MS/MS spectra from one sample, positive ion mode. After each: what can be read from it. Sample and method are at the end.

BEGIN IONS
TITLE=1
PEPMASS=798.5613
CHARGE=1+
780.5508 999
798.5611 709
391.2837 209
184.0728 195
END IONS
Ion C44H81NO9P+, likely [M+H]+ of C44H80NO9P; structure open. Class: Glycerophospholipids. tR 3.9 min.
Peak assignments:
  184.0728 = C5H15NO4P+
  391.2837 = C24H39O4+
  780.5508 = C44H79NO8P+
  798.5611 = C44H81NO9P+ (precursor)

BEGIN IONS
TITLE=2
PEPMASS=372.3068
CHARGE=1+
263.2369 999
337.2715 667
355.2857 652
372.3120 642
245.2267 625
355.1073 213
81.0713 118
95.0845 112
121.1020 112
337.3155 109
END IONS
[M+NH4]+ of MG 18:2, C21H38O4. tR 2.3 min.
Peak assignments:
  95.0845 = C7H11+
  121.1020 = C9H13+
  245.2267 = C18H29+
  263.2369 = C18H31O+
  337.2715 = C21H37O3+
  355.2857 = C21H39O4+
  372.3120 = C21H42NO4+ (precursor)

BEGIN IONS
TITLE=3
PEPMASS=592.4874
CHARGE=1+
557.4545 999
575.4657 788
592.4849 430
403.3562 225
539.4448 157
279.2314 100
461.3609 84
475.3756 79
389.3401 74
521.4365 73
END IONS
Ion C36H66NO5+, likely [M+NH4]+ of C36H62O5; structure open. tR 2.6 min.
Peak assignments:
  279.2314 = C18H31O2+
  389.3401 = C26H45O2+
  403.3562 = C27H47O2+
  461.3609 = C29H49O4+
  475.3756 = C30H51O4+
  521.4365 = C36H57O2+
  539.4448 = C36H59O3+
  557.4545 = C36H61O4+
  575.4657 = C36H63O5+

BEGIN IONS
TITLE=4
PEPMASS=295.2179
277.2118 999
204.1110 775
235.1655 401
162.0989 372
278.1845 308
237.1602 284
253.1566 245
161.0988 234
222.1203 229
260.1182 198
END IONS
Not annotated. tR 3.0 min.

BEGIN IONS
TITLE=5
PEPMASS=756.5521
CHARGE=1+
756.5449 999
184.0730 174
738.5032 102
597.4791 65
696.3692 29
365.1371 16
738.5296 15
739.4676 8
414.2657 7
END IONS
phosphatidylcholine; PC 34:3; C42H78NO8P; [M+H]+. tR 4.0 min.
Peak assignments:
  184.0730 = C5H15NO4P+
  414.2657 = C25H36NO4+

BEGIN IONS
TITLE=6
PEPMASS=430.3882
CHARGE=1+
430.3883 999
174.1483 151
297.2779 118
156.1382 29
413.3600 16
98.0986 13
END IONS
Ion formula C25H52NO4+; adduct and structure open. Class: Fatty Acyls. tR 4.2 min.
Peak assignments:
  156.1382 = C9H18NO+
  174.1483 = C9H20NO2+
  297.2779 = C19H37O2+
  413.3600 = C25H49O4+
  430.3883 = C25H52NO4+ (precursor)

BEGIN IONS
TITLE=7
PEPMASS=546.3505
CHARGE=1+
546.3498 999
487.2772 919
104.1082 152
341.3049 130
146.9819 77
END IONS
LPC 18:0, C26H54NO7P, [M+Na]+ (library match). Compound class: lysophosphatidylcholine. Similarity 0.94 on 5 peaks. tR 2.3 min.
Peak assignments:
  104.1082 = C5H14NO+
  146.9819 = C2H5NaO4P+
  341.3049 = C21H41O3+
  487.2772 = C23H45NaO7P+
  546.3498 = C26H54NNaO7P+ (precursor)

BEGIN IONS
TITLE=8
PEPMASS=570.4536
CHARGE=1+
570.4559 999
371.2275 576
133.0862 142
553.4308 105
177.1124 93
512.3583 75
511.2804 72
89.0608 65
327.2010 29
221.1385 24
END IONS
Ion C29H64NO9+, likely [M+NH4]+ of C29H60O9; structure open. Class: Organooxygen compounds. tR 1.9 min.
Candidates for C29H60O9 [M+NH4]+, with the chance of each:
  CCCCCCCCCCCC(C)OCCOCCOCCOCCOCCOCCOCCOCCO (0.23)
  CCCCCCCCCCCCCOCCOCCOCCOCCOCCOCCOCCOCCO (0.06)
  CCCCCCC(CCCCCC)OCCOCCOCCOCCOCCOCCOCCOCCO (in silico) (0.03)
  other (0.68)
Peak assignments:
  89.0608 = C4H9O2+
  133.0862 = C6H13O3+
  177.1124 = C8H17O4+
  221.1385 = C10H21O5+
  327.2010 = C14H31O8+
  371.2275 = C16H35O9+
  553.4308 = C29H61O9+
  570.4559 = C29H64NO9+ (precursor)

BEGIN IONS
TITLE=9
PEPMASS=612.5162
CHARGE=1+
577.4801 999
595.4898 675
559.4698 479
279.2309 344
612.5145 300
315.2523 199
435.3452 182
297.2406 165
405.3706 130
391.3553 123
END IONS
Ion C36H70NO6+, likely [M+NH4]+ of C36H66O6; structure open. tR 2.5 min.
Peak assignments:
  279.2309 = C18H31O2+
  297.2406 = C18H33O3+
  315.2523 = C18H35O4+
  391.3553 = C26H47O2+
  405.3706 = C27H49O2+
  559.4698 = C36H63O4+
  577.4801 = C36H65O5+
  595.4898 = C36H67O6+
  612.5145 = C36H70NO6+ (precursor)

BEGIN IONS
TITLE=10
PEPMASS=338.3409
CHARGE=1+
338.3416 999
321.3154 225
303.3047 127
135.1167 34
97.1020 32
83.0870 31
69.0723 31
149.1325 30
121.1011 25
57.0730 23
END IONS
Ion formula C22H44NO+; adduct and structure open. Class: Fatty Acyls. tR 4.4 min.
Peak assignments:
  97.1020 = C7H13+
  121.1011 = C9H13+
  135.1167 = C10H15+
  149.1325 = C11H17+
  303.3047 = C22H39+
  321.3154 = C22H41O+
  338.3416 = C22H44NO+ (precursor)

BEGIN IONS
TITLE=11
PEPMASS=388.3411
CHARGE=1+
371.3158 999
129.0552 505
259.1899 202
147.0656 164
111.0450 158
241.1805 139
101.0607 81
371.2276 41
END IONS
Ion formula C22H46NO4+; adduct and structure open. Class: Fatty Acyls. tR 4.2 min.
Peak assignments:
  101.0607 = C5H9O2+
  111.0450 = C6H7O2+
  129.0552 = C6H9O3+
  147.0656 = C6H11O4+
  259.1899 = C14H27O4+
  371.3158 = C22H43O4+

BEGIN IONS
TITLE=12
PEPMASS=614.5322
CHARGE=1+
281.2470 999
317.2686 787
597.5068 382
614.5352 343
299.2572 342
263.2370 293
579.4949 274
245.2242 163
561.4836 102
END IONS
Ion C36H72NO6+, likely [M+NH4]+ of C36H68O6; structure open. tR 2.9 min.
Peak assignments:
  263.2370 = C18H31O+
  281.2470 = C18H33O2+
  299.2572 = C18H35O3+
  317.2686 = C18H37O4+
  579.4949 = C36H67O5+
  597.5068 = C36H69O6+
  614.5352 = C36H72NO6+ (precursor)

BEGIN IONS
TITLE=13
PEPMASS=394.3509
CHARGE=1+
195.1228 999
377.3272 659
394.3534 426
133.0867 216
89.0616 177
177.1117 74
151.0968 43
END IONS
Ion C21H48NO5+, likely [M+NH4]+ of C21H44O5; structure open. Class: Organooxygen compounds. tR 2.1 min.
Candidates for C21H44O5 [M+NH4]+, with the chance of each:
  2-[2-[2-(2-tridecoxyethoxy)ethoxy]ethoxy]ethanol, CCCCCCCCCCCCCOCCOCCOCCOCCO (0.26)
  2-[2-[2-[2-(11-methyldodecoxy)ethoxy]ethoxy]ethoxy]ethanol, CC(C)CCCCCCCCCCOCCOCCOCCOCCO (0.03)
  other (0.71)
Peak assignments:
  151.0968 = C6H15O4+
  195.1228 = C8H19O5+
  377.3272 = C21H45O5+
  394.3534 = C21H48NO5+ (precursor)

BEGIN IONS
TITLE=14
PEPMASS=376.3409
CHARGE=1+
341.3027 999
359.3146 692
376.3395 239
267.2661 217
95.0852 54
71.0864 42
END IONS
Ion C21H46NO4+, likely [M+NH4]+ of C21H42O4; structure open. Class: Glycerolipids. tR 3.7 min.
Peak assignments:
  71.0864 = C5H11+
  95.0852 = C7H11+
  341.3027 = C21H41O3+
  359.3146 = C21H43O4+
  376.3395 = C21H46NO4+ (precursor)

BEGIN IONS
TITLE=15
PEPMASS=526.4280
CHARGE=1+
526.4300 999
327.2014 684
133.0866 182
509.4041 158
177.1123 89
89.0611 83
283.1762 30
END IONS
Ion C27H60NO8+, likely [M+NH4]+ of C27H56O8; structure open. Class: Organooxygen compounds. tR 1.9 min.
Peak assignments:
  283.1762 = C12H27O7+
  327.2014 = C14H31O8+
  509.4041 = C27H57O8+
  526.4300 = C27H60NO8+ (precursor)

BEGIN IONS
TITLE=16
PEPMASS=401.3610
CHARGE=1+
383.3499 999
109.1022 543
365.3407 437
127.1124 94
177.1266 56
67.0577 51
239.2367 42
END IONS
Ion C24H49O4+, likely [M+H]+ of C24H48O4; structure open. Class: Fatty Acyls. tR 3.6 min.
Peak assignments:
  109.1022 = C8H13+
  127.1124 = C8H15O+
  177.1266 = C12H17O+
  239.2367 = C16H31O+
  365.3407 = C24H45O2+
  383.3499 = C24H47O3+

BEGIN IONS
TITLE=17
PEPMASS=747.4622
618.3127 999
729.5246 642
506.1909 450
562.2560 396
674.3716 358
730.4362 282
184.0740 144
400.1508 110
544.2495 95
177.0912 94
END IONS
Unknown. tR 3.5 min.

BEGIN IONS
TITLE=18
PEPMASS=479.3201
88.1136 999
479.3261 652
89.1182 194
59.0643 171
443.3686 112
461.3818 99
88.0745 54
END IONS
Unassigned. tR 3.3 min.

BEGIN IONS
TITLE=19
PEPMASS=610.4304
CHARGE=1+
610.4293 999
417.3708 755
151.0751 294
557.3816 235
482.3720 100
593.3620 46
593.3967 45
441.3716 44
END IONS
Ion C34H60NO8+, likely [M+NH4]+ of C34H56O8; structure open. Class: Prenol lipids. tR 3.1 min.
Candidates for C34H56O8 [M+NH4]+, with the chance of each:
  Cc1c(OC2OC(C(=O)O)C(O)C(O)C2O)cc2c(c1C)OC(C)(CCCC(C)CCCC(C)CCCC(C)C)CC2 (in silico) (0.19)
  other (0.81)
Peak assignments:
  151.0751 = C9H11O2+
  417.3708 = C28H49O2+
  441.3716 = C30H49O2+
  482.3720 = C24H52NO8+
  557.3816 = C34H53O6+
  610.4293 = C34H60NO8+ (precursor)

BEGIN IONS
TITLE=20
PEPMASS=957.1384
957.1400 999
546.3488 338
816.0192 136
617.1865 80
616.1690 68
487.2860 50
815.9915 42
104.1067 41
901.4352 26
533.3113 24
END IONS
No annotation. tR 2.4 min.

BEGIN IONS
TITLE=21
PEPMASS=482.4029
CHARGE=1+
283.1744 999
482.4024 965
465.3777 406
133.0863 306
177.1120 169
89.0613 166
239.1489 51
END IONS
Ion C25H56NO7+, likely [M+NH4]+ of C25H52O7; structure open. Class: Organooxygen compounds. tR 2.0 min.
Candidates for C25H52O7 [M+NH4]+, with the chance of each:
  CCCCCCCCCCCCCOCCOCCOCCOCCOCCOCCO (0.22)
  CCCCCCCCCCCC(C)OCCOCCOCCOCCOCCOCCO (in silico) (0.10)
  other (0.68)
Peak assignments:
  239.1489 = C10H23O6+
  283.1744 = C12H27O7+
  465.3777 = C25H53O7+
  482.4024 = C25H56NO7+ (precursor)

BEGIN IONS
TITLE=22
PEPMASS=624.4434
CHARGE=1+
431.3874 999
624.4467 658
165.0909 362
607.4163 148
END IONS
Ion C35H62NO8+, likely [M+NH4]+ of C35H58O8; structure open. Class: Prenol lipids. tR 3.2 min.
Candidates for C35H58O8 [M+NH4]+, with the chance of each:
  Cc1c(C)c2c(c(C)c1OC1OC(C(=O)O)C(O)C(O)C1O)CCC(C)(CCCC(C)CCCC(C)CCCC(C)C)O2 (in silico) (0.23)
  other (0.77)
Peak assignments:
  165.0909 = C10H13O2+
  431.3874 = C29H51O2+
  607.4163 = C35H59O8+
  624.4467 = C35H62NO8+ (precursor)

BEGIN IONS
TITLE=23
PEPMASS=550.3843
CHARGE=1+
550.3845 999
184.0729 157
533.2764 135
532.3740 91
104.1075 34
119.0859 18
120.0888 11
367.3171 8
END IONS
[M+H]+ of LPC 20:1, C28H56NO7P (rule-based lipid annotation). tR 2.5 min.
Peak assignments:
  104.1075 = C5H14NO+
  119.0859 = C9H11+
  184.0729 = C5H15NO4P+
  532.3740 = C28H55NO6P+
  550.3845 = C28H57NO7P+ (precursor)

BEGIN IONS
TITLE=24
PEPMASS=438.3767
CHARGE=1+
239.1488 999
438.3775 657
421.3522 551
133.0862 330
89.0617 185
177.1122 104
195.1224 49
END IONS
Ion C23H52NO6+, likely [M+NH4]+ of C23H48O6; structure open. Class: Organooxygen compounds. tR 2.1 min.
Candidates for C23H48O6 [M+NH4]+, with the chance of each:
  2-[2-[2-[2-(2-tridecoxyethoxy)ethoxy]ethoxy]ethoxy]ethanol, CCCCCCCCCCCCCOCCOCCOCCOCCOCCO (0.20)
  CCCCCCCCCCCC(C)OCCOCCOCCOCCOCCO (in silico) (0.08)
  CC(C)CC(C)CCCC(C)CCOCCOCCOCCOCCOCCO (0.03)
  other (0.69)
Peak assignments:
  195.1224 = C8H19O5+
  239.1488 = C10H23O6+
  421.3522 = C23H49O6+
  438.3775 = C23H52NO6+ (precursor)

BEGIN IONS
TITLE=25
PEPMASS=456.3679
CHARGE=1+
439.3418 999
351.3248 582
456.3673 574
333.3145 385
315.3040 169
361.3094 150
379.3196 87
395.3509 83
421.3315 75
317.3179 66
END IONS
Ion C26H50NO5+, likely [M+NH4]+ of C26H46O5; structure open. Class: Fatty Acyls. tR 3.9 min.
Candidates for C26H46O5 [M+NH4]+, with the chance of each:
  CCCCCCCCCCCCCCCCCC=C1CC(CO)(COC(C)=O)OC1=O (0.46)
  other (0.54)
Peak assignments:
  315.3040 = C23H39+
  333.3145 = C23H41O+
  351.3248 = C23H43O2+
  361.3094 = C24H41O2+
  379.3196 = C24H43O3+
  395.3509 = C25H47O3+
  421.3315 = C26H45O4+
  439.3418 = C26H47O5+
  456.3673 = C26H50NO5+ (precursor)

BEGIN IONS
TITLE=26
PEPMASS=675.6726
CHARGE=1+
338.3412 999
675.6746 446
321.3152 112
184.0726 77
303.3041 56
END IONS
Ion formula C44H87N2O2+; adduct and structure open. Class: Fatty Acyls. tR 4.5 min.
Peak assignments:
  303.3041 = C22H39+
  321.3152 = C22H41O+
  338.3412 = C22H44NO+
  675.6746 = C44H87N2O2+ (precursor)

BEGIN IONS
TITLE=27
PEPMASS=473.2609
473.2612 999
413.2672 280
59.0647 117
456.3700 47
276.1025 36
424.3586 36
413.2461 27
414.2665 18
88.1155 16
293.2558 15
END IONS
No confident match or formula. tR 4.3 min.

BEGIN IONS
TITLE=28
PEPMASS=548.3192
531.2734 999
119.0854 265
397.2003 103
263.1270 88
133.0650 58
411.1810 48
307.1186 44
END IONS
No annotation. tR 2.9 min.

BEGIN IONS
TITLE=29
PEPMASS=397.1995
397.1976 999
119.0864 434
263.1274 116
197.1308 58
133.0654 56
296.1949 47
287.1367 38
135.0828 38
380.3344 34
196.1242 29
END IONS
No annotation. tR 2.1 min.

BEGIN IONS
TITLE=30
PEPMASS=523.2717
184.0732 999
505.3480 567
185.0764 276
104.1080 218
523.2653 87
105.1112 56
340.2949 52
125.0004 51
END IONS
No annotation. tR 1.9 min.

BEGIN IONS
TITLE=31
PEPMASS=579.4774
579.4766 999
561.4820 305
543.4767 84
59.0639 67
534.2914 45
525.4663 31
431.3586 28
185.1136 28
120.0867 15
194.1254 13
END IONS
No annotation. tR 2.9 min.

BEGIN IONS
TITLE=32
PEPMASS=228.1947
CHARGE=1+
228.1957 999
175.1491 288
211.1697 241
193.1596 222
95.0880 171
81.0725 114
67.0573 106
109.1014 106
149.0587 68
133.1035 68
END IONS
Ion formula C13H26NO2+; adduct and structure open. Class: Fatty Acyls. tR 3.3 min.
Peak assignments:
  109.1014 = C8H13+
  175.1491 = C13H19+
  193.1596 = C13H21O+
  211.1697 = C13H23O2+
  228.1957 = C13H26NO2+ (precursor)

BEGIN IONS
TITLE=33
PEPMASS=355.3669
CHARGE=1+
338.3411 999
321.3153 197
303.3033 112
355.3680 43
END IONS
Best ion formula, uncertain: C22H47N2O+. tR 4.5 min.
Peak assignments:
  338.3411 = C22H44NO+
  355.3680 = C22H47N2O+ (precursor)

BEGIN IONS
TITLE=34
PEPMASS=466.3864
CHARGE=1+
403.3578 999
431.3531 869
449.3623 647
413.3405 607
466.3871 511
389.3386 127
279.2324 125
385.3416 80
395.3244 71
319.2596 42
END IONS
Ion formula C28H52NO4+; adduct and structure open. tR 1.9 min.
Peak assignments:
  279.2324 = C18H31O2+
  403.3578 = C27H47O2+
  413.3405 = C28H45O2+
  431.3531 = C28H47O3+
  449.3623 = C28H49O4+
  466.3871 = C28H52NO4+ (precursor)

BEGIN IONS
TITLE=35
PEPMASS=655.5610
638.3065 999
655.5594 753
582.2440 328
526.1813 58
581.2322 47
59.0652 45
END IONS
No annotation. tR 3.1 min.

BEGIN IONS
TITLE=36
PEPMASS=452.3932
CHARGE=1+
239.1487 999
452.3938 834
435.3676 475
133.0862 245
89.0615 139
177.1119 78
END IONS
Ion C24H54NO6+, likely [M+NH4]+ of C24H50O6; structure open. Class: Organooxygen compounds. tR 2.5 min.
Candidates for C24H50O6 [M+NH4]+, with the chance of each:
  CCCCCCCCCCCCCCOCCOCCOCCOCCOCCO (0.43)
  CCCCCCCCCCCCC(C)OCCOCCOCCOCCOCCO (in silico) (0.05)
  other (0.52)
Peak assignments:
  239.1487 = C10H23O6+
  435.3676 = C24H51O6+
  452.3938 = C24H54NO6+ (precursor)

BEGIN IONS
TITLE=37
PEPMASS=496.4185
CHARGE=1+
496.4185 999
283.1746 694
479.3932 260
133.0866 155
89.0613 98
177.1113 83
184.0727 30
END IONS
Ion C26H58NO7+, likely [M+NH4]+ of C26H54O7; structure open. Class: Organooxygen compounds. tR 2.5 min.
Candidates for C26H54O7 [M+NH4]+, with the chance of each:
  3,6,9,12,15,18-Hexaoxadotriacontan-1-ol, CCCCCCCCCCCCCCOCCOCCOCCOCCOCCOCCO (0.30)
  CCCCCCCCCCCCC(C)OCCOCCOCCOCCOCCOCCO (in silico) (0.07)
  other (0.63)
Peak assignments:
  283.1746 = C12H27O7+
  479.3932 = C26H55O7+
  496.4185 = C26H58NO7+ (precursor)

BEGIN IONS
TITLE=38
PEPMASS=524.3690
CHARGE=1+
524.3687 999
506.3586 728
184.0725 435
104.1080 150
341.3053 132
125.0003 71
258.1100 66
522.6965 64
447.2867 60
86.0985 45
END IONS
Level 3: LPC 18:0 | C26H54NO7P | [M+H]+. tR 2.3 min.
Peak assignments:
  104.1080 = C5H14NO+
  125.0003 = C2H6O4P+
  184.0725 = C5H15NO4P+
  258.1100 = C8H21NO6P+
  341.3053 = C21H41O3+
  447.2867 = C23H44O6P+
  506.3586 = C26H53NO6P+
  524.3687 = C26H55NO7P+ (precursor)

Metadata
Run type: pooled QC
Title: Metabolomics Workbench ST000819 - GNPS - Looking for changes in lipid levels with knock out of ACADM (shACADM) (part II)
